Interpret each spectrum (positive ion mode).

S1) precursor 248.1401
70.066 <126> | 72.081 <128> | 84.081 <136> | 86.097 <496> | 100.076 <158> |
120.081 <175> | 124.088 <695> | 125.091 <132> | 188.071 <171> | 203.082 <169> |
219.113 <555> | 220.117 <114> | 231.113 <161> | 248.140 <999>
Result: Best ion formula, uncertain: C13H18N3O2+. It comes off at 120 s.
Peak assignments: 70.066 = C4H8N+; 72.081 = C4H10N+; 84.081 = C5H10N+; 86.097 = C5H12N+; 100.076 = C5H10NO+; 120.081 = C8H10N+; 124.088 = C6H10N3+; 188.071 = C11H10NO2+ (loss of C2H8N2); 203.082 = C11H11N2O2+ (loss of C2H7N); 219.113 = C12H15N2O2+ (loss of CH3N); 231.113 = C13H15N2O2+ (loss of NH3); 248.140 = C13H18N3O2+ precursor

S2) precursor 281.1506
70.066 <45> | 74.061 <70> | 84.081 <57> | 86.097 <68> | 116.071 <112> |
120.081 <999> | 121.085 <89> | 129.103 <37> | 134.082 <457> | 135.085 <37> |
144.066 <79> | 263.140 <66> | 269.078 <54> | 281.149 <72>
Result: Likely formula C14H20N2O4 ([M+H]+, ion C14H21N2O4+). It comes off at 120 s.
Peak assignments: 70.066 = C4H8N+; 74.061 = C3H8NO+; 84.081 = C5H10N+; 86.097 = C5H12N+; 116.071 = C5H10NO2+; 120.081 = C8H10N+; 134.082 = C5H12NO3+; 144.066 = C6H10NO3+; 263.140 = C14H19N2O3+ (loss of H2O); 281.149 = C14H21N2O4+ precursor
Structure candidates for C14H20N2O4 [M+H]+, most likely first: 0.21 COC(=O)C(NC(=O)C(N)Cc1ccccc1)C(C)O (in silico); 0.79 other

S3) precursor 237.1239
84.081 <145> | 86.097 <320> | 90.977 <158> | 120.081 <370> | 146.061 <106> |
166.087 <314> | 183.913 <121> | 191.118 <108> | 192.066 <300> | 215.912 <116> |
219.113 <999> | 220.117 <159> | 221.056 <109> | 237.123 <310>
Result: Likely formula C12H16N2O3 ([M+H]+, ion C12H17N2O3+). It comes off at 110 s.
Peak assignments: 84.081 = C5H10N+; 86.097 = C5H12N+; 120.081 = C8H10N+; 146.061 = C9H8NO+ (loss of C3H9NO2); 166.087 = C9H12NO2+ (loss of C3H5NO); 191.118 = C11H15N2O+ (loss of CH2O2); 192.066 = C10H10NO3+ (loss of C2H7N); 219.113 = C12H15N2O2+ (loss of H2O); 237.123 = C12H17N2O3+ precursor

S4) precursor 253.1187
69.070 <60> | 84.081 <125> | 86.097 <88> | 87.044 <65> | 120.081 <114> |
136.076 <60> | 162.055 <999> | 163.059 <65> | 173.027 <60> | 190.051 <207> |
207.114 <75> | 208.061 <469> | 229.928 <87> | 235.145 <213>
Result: Composition C12H17N2O4+; not identified further. It comes off at 115 s.
Peak assignments: 69.070 = C5H9+; 84.081 = C5H10N+; 86.097 = C5H12N+; 87.044 = C4H7O2+; 120.081 = C8H10N+; 136.076 = C8H10NO+; 162.055 = C9H8NO2+ (loss of C3H9NO2); 190.051 = C10H8NO3+ (loss of C2H9NO); 207.114 = C11H15N2O2+ (loss of CH2O2); 208.061 = C10H10NO4+ (loss of C2H7N)

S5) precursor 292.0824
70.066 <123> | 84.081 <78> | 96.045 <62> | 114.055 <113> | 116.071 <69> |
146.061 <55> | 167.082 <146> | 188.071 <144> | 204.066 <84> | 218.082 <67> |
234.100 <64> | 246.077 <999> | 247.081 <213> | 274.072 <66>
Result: Likely formula C14H13NO6 ([M+H]+, ion C14H14NO6+). It comes off at 111 s.
Peak assignments: 70.066 = C4H8N+; 96.045 = C5H6NO+; 114.055 = C5H8NO2+; 146.061 = C9H8NO+; 188.071 = C11H10NO2+; 204.066 = C11H10NO3+ (loss of C3H4O3); 218.082 = C12H12NO3+ (loss of C2H2O3); 246.077 = C13H12NO4+ (loss of CH2O2); 274.072 = C14H12NO5+ (loss of H2O)

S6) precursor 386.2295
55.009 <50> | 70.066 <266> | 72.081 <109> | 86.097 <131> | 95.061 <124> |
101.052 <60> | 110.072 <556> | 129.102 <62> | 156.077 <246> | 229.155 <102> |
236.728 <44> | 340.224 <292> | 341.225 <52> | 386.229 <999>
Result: Best ion formula, uncertain: C18H32N3O6+. Class: Carboxylic acids and derivatives. It comes off at 113 s.
Peak assignments: 70.066 = C4H8N+; 72.081 = C4H10N+; 86.097 = C5H12N+; 95.061 = C5H7N2+; 110.072 = C5H8N3+; 129.102 = C6H13N2O+; 156.077 = C6H10N3O2+; 229.155 = C11H21N2O3+; 340.224 = C17H30N3O4+ (loss of CH2O2); 386.229 = C18H32N3O6+ precursor

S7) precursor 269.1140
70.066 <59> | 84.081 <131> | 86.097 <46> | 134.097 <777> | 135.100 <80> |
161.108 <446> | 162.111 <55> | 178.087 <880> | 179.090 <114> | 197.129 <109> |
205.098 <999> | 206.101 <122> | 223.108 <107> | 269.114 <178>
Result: Likely formula C12H16N2O5 ([M+H]+, ion C12H17N2O5+). Class: Carboxylic acids and derivatives. It comes off at 125 s.
Peak assignments: 70.066 = C4H8N+; 84.081 = C5H10N+; 86.097 = C5H12N+; 134.097 = C9H12N+; 161.108 = C10H13N2+; 178.087 = C10H12NO2+ (loss of C2H5NO3); 197.129 = C10H17N2O2+ (loss of C2O3); 205.098 = C11H13N2O2+ (loss of CH2O2 + H2O); 223.108 = C11H15N2O3+ (loss of CH2O2); 269.114 = C12H17N2O5+ precursor
Structure candidates for C12H16N2O5 [M+H]+, most likely first: 0.18 NC(CCCCn1c(C=O)ccc1C(=O)O)C(=O)O (in silico); 0.82 other

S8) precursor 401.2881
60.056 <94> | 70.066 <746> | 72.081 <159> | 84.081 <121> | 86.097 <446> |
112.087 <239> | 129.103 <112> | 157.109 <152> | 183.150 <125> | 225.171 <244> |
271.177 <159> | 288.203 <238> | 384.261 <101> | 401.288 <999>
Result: Likely formula C18H36N6O4 ([M+H]+, ion C18H37N6O4+). Class: Polypeptides. It comes off at 125 s.
Peak assignments: 70.066 = C4H8N+; 72.081 = C4H10N+; 84.081 = C5H10N+; 86.097 = C5H12N+; 112.087 = C5H10N3+; 129.103 = C6H13N2O+; 157.109 = C6H13N4O+; 183.150 = C10H19N2O+; 225.171 = C11H21N4O+; 271.177 = C12H23N4O3+; 288.203 = C12H26N5O3+; 384.261 = C18H34N5O4+ (loss of NH3); 401.288 = C18H37N6O4+ precursor
Structure candidates for C18H36N6O4 [M+H]+, most likely first: 0.08 Arg-Ile-Ile, CCC(C)C(NC(=O)C(NC(=O)C(N)CCCN=C(N)N)C(C)CC)C(=O)O; 0.04 Arg-Ile-Leu, CCC(C)C(NC(=O)C(N)CCCN=C(N)N)C(=O)NC(CC(C)C)C(=O)O; 0.04 Arg-Leu-Ile, CCC(C)C(NC(=O)C(CC(C)C)NC(=O)C(N)CCCN=C(N)N)C(=O)O; 0.84 other

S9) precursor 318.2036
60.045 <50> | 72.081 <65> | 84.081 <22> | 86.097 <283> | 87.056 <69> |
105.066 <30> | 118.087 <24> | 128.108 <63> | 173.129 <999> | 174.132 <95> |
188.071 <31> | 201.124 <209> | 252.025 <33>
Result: Likely formula C14H27N3O5 ([M+H]+, ion C14H28N3O5+). Class: Carboxylic acids and derivatives. It comes off at 117 s.
Peak assignments: 60.045 = C2H6NO+; 72.081 = C4H10N+; 86.097 = C5H12N+; 87.056 = C3H7N2O+; 128.108 = C7H14NO+; 173.129 = C8H17N2O2+; 201.124 = C9H17N2O3+
Structure candidates for C14H27N3O5 [M+H]+, most likely first: 0.35 Ser-Ile-Val, CCC(C)C(NC(=O)C(N)CO)C(=O)NC(C(=O)O)C(C)C; 0.11 Ser-Leu-Val, CC(C)CC(NC(=O)C(N)CO)C(=O)NC(C(=O)O)C(C)C; 0.54 other

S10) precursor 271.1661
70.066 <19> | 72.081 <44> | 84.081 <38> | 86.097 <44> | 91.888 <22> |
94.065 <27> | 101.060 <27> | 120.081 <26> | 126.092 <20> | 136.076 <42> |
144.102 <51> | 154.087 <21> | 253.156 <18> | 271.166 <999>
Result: Best ion formula, uncertain: C13H23N2O4+. It comes off at 123 s.
Peak assignments: 70.066 = C4H8N+; 72.081 = C4H10N+; 84.081 = C5H10N+; 86.097 = C5H12N+; 94.065 = C6H8N+; 101.060 = C5H9O2+; 120.081 = C8H10N+; 126.092 = C7H12NO+; 136.076 = C8H10NO+; 144.102 = C7H14NO2+; 154.087 = C8H12NO2+; 253.156 = C13H21N2O3+ (loss of H2O); 271.166 = C13H23N2O4+ precursor

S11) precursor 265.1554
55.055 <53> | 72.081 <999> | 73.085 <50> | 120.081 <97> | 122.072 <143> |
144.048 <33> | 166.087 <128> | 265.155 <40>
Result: C14H20N2O3, seen as [M+H]+. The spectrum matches Valylphenylalanine, CC(C)C(N)C(O)=NC(Cc1ccccc1)C(=O)O (MSI level 2). It comes off at 122 s.
Peak assignments: 55.055 = C4H7+; 72.081 = C4H10N+; 120.081 = C8H10N+ phenylalanine immonium; 166.087 = C9H12NO2+ (loss of C5H9NO); 265.155 = C14H21N2O3+ precursor

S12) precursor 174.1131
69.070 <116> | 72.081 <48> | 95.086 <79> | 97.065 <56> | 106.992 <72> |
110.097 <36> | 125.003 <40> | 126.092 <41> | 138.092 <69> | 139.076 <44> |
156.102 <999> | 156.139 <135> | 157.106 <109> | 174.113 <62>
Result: Likely formula C8H15NO3 ([M+H]+, ion C8H16NO3+). It comes off at 124 s.
Peak assignments: 69.070 = C5H9+; 72.081 = C4H10N+; 95.086 = C7H11+ (loss of CH5NO3); 97.065 = C6H9O+ (loss of C2H7NO2); 126.092 = C7H12NO+ (loss of CH4O2); 138.092 = C8H12NO+ (loss of 2 H2O); 139.076 = C8H11O2+ (loss of H2O + NH3); 156.102 = C8H14NO2+ (loss of H2O); 174.113 = C8H16NO3+ precursor

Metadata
Sample origin: Homo sapiens
Instrument: Q Exactive
Sample metadata: extract: methanol-water (1:1); material: feces; treatment: omnivore diet; material form: aqueous; method: Q Exactive, C18 reverse phase, positive mode
Project: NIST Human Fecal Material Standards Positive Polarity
Tags: Fecal, Stool, Omnivore Fecal Material, Vegan Fecal Material
